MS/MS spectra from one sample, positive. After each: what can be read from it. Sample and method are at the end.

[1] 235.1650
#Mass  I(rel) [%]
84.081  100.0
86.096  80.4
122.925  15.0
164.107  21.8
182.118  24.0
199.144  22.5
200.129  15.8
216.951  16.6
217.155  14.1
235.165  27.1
Ion formula C10H23N2O4+; adduct and structure open. Likely class: Organooxygen compounds. (p = 1.00). It comes off at 13 s.
Annotated peaks: 84.081 C5H10N+; 86.096 C5H12N+; 164.107 C10H14NO+; 182.118 C10H16NO2+; 199.144 C10H19N2O2+; 200.129 C10H18NO3+; 217.155 C10H21N2O3+; 235.165 C10H23N2O4+ precursor

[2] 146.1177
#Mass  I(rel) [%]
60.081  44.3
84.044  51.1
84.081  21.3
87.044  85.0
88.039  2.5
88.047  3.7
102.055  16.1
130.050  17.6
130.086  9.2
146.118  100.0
Ion formula C7H16NO2+; adduct and structure open. (p = 1.00). It comes off at 15 s.
Annotated peaks: 60.081 C3H10N+; 84.044 C4H6NO+; 84.081 C5H10N+; 87.044 C4H7O2+; 102.055 C4H8NO2+; 130.086 C6H12NO2+; 146.118 C7H16NO2+ precursor

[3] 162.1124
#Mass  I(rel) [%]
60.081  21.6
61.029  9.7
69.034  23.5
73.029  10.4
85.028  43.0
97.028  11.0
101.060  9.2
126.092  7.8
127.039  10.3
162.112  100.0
Ion formula C7H16NO3+; adduct and structure open. (p = 1.00). It comes off at 17 s.
Annotated peaks: 60.081 C3H10N+; 61.029 C2H5O2+; 69.034 C4H5O+; 73.029 C3H5O2+; 85.028 C4H5O2+; 101.060 C5H9O2+; 126.092 C7H12NO+; 162.112 C7H16NO3+ precursor

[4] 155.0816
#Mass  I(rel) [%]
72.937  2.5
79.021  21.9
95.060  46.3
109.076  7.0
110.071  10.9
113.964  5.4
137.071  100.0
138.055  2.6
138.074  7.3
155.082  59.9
Likely formula C7H10N2O2 ([M+H]+, ion C7H11N2O2+). (p = 0.97). It comes off at 18 s.
Annotated peaks: 95.060 C5H7N2+; 109.076 C6H9N2+; 137.071 C7H9N2O+; 155.082 C7H11N2O2+ precursor
Ranked candidates for C7H10N2O2 [M+H]+: 3-(1-methylimidazol-4-yl)propanoic acid, Cn1cnc(CCC(=O)O)c1, p=13%; other, p=87%

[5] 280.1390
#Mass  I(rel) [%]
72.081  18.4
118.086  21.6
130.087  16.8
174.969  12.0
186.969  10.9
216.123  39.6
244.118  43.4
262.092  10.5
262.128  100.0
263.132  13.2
Likely formula C11H21NO7 ([M+H]+, ion C11H22NO7+). Likely class: Carboxylic acids and derivatives. (p = 0.98). It comes off at 18 s.
Annotated peaks: 72.081 C4H10N+; 118.086 C5H12NO2+; 130.087 C6H12NO2+; 216.123 C10H18NO4+; 244.118 C11H18NO5+; 262.128 C11H20NO6+
Ranked candidates for C11H21NO7 [M+H]+: N-(1-Deoxy-1-fructosyl)valine, CC(C)C(NCC1(O)OC(CO)C(O)C1O)C(=O)O, p=15%; CC(C)C(NCC(=O)C(O)C(O)C(O)CO)C(=O)O, p=8%; N-(1-deoxy-fructopyranos-1-yl)-valine betaine, CC(C)C(NCC1(O)OCC(O)C(O)C1O)C(=O)O, p=7%; other, p=70%

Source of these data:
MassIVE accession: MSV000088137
